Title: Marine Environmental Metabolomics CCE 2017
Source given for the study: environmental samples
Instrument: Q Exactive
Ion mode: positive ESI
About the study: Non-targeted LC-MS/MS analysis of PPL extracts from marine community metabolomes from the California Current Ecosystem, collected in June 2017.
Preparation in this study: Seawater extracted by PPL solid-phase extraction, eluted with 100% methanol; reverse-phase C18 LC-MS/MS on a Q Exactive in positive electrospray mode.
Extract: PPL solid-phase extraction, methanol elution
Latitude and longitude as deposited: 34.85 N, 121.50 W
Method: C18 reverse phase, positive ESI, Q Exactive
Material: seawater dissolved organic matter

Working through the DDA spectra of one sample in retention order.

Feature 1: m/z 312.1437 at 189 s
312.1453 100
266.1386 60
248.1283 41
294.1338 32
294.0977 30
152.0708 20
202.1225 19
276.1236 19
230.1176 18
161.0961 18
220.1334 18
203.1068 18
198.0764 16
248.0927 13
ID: C15H21NO6, [M+H]+: 3-Pyrrolidineacetic acid, 2-carboxy-4-[(1Z,3E,5R)-5-carboxy-1-methyl-1,3-hexadien-1-yl]-, (2S,3S,4S)- or an isomer (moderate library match). CC(=CC=CC(C)C(=O)O)C1CNC(C(=O)O)C1CC(=O)O. Compound class: Organic acids and derivatives / Carboxylic acids and derivatives.
Fragment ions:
- 312.1453 C15H22NO6+ precursor
- 294.1338 C15H20NO5+ loss of H2O
- 276.1236 C15H18NO4+ loss of 2 H2O
- 266.1386 C14H20NO4+ loss of CH2O2
- 248.1283 C14H18NO3+ loss of CH2O2 + H2O
- 230.1176 C14H16NO2+ loss of CH6O4
- 220.1334 C13H18NO2+ loss of C2H4O4
- 203.1068 C13H15O2+ loss of C2H7NO4
- 202.1225 C13H16NO+ loss of C2H6O5
- 198.0764 C9H12NO4+ loss of C6H10O2
- 161.0961 C11H13O+ loss of C4H9NO5
- 152.0708 C8H10NO2+ loss of C7H12O4

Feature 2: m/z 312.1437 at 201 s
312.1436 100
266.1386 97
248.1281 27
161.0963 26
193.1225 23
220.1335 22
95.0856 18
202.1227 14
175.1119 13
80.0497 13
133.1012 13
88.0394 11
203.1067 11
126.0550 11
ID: 3-Pyrrolidineacetic acid, 2-carboxy-4-[(1Z,3E,5R)-5-carboxy-1-methyl-1,3-hexadien-1-yl]-, (2S,3S,4S)-, C15H21NO6, [M+H]+, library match (level 2). SMILES CC(=CC=CC(C)C(=O)O)C1CNC(C(=O)O)C1CC(=O)O. Compound class: Organic acids and derivatives / Carboxylic acids and derivatives.
Fragment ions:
- 312.1436 C15H22NO6+ precursor
- 266.1386 C14H20NO4+ loss of CH2O2
- 248.1281 C14H18NO3+ loss of CH2O2 + H2O
- 220.1335 C13H18NO2+ loss of C2H4O4
- 203.1067 C13H15O2+ loss of C2H7NO4
- 202.1227 C13H16NO+ loss of C2H6O5
- 193.1225 C12H17O2+ loss of C3H5NO4
- 175.1119 C12H15O+ loss of C3H7NO5
- 161.0963 C11H13O+ loss of C4H9NO5
- 126.0550 C6H8NO2+ loss of C9H14O4
- 95.0856 C7H11+
- 88.0394 C3H6NO2+
- 80.0497 C5H6N+

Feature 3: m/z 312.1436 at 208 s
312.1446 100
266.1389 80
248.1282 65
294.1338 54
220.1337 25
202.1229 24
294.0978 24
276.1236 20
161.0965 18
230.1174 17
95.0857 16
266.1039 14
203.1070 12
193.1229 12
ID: Tentative: 3-Pyrrolidineacetic acid, 2-carboxy-4-[(1Z,3E,5R)-5-carboxy-1-methyl-1,3-hexadien-1-yl]-, (2S,3S,4S)- (C15H21NO6, [M+H]+), OC(=O)C(C)C=CC=C(C)C1CNC(C(=O)O)C1CC(=O)O, or a close isomer. (Organic acids and derivatives > Carboxylic acids and derivatives).
Fragment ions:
- 312.1446 C15H22NO6+ precursor
- 294.1338 C15H20NO5+ loss of H2O
- 276.1236 C15H18NO4+ loss of 2 H2O
- 266.1389 C14H20NO4+ loss of CH2O2
- 248.1282 C14H18NO3+ loss of CH2O2 + H2O
- 230.1174 C14H16NO2+ loss of CH6O4
- 220.1337 C13H18NO2+ loss of C2H4O4
- 203.1070 C13H15O2+ loss of C2H7NO4
- 202.1229 C13H16NO+ loss of C2H6O5
- 193.1229 C12H17O2+ loss of C3H5NO4
- 161.0965 C11H13O+ loss of C4H9NO5
- 95.0857 C7H11+

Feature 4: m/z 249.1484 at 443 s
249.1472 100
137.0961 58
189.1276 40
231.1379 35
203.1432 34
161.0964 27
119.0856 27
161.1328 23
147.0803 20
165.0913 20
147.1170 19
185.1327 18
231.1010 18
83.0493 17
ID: Formula C15H20O3, ion [M+H]+. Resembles Damsin (C=C1C(=O)OC2C1CCC(C)C1CCC(=O)C12C) but not peak for peak; possibly an isomer. (Lipids and lipid-like molecules > Prenol lipids).
Fragment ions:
- 249.1472 C15H21O3+ precursor
- 231.1379 C15H19O2+ loss of H2O
- 203.1432 C14H19O+ loss of CH2O2
- 189.1276 C13H17O+ loss of C2H4O2
- 185.1327 C14H17+ loss of CH2O2 + H2O
- 161.1328 C12H17+ loss of C3H4O3
- 161.0964 C11H13O+ loss of C4H8O2
- 147.1170 C11H15+ loss of C4H6O3
- 147.0803 C10H11O+ loss of C5H10O2
- 137.0961 C9H13O+ loss of C6H8O2
- 119.0856 C9H11+ loss of C6H10O3

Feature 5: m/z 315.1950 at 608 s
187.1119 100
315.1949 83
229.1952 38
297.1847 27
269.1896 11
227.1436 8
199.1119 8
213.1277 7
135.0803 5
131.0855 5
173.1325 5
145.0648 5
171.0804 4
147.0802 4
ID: C20H26O3, [M+H]+: 1,4a-dimethyl-9-oxo-7-propan-2-yl-3,4,10,10a-tetrahydro-2H-phenanthrene-1-carboxylic acid or an isomer (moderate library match). CC(C)c1ccc2c(c1)C(=O)CC1C(C)(C(=O)O)CCCC21C. (Prenol lipids).
Fragment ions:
- 315.1949 C20H27O3+ precursor
- 269.1896 C19H25O+ loss of CH2O2
- 227.1436 C16H19O+ loss of C4H8O2
- 213.1277 C15H17O+ loss of C5H10O2
- 199.1119 C14H15O+ loss of C6H12O2
- 187.1119 C13H15O+ loss of C7H12O2
- 173.1325 C13H17+ loss of C7H10O3
- 171.0804 C12H11O+ loss of C8H16O2
- 147.0802 C10H11O+ loss of C10H16O2
- 145.0648 C10H9O+ loss of C10H18O2
- 131.0855 C10H11+ loss of C10H16O3

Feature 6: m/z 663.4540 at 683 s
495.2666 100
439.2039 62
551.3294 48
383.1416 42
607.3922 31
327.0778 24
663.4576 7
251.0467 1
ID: Neutral formula C42H63O4P ([M+H]+); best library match Tris(2,4-di-tert-butylphenyl)phosphate, SMILES c1(C(C)(C)C)cc(C(C)(C)C)ccc1OP(=O)(Oc1ccc(C(C)(C)C)cc1C(C)(C)C)Oc1ccc(C(C)(C)C)cc1C(C)(C)C. Compound class: Organic phosphoric acids and derivatives.
Fragment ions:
- 663.4576 C42H64O4P+ precursor
- 607.3922 C38H56O4P+ loss of C4H8
- 551.3294 C34H48O4P+ loss of C8H16
- 495.2666 C30H40O4P+ loss of C12H24
- 439.2039 C26H32O4P+
- 383.1416 C22H24O4P+

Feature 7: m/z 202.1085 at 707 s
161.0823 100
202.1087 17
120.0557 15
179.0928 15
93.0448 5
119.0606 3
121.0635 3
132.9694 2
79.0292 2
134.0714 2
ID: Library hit: Zeatin; C10H13N5O; [M+H-H2O]+; CC(=CCNc1ncnc2[nH]cnc12)CO. Compound class: Organoheterocyclic compounds > Imidazopyrimidines.
Fragment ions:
- 202.1087 C10H12N5+ precursor
- 161.0823 C8H9N4+ loss of C2H3N
- 120.0557 C6H6N3+ loss of C4H6N2
- 93.0448 C5H5N2+ loss of C5H7N3
- 79.0292 C4H3N2+ loss of C6H9N3

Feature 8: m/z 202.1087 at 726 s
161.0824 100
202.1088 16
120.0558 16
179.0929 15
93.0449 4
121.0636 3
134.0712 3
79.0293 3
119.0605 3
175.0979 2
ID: [M+H-H2O]+, C10H13N5O, CC(=CCNc1ncnc2[nH]cnc12)CO, Zeatin [level 2]. Compound class: Imidazopyrimidines.
Fragment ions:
- 202.1088 C10H12N5+ precursor
- 161.0824 C8H9N4+ loss of C2H3N
- 134.0712 C7H8N3+ loss of C3H4N2
- 120.0558 C6H6N3+ loss of C4H6N2
- 79.0293 C4H3N2+ loss of C6H9N3
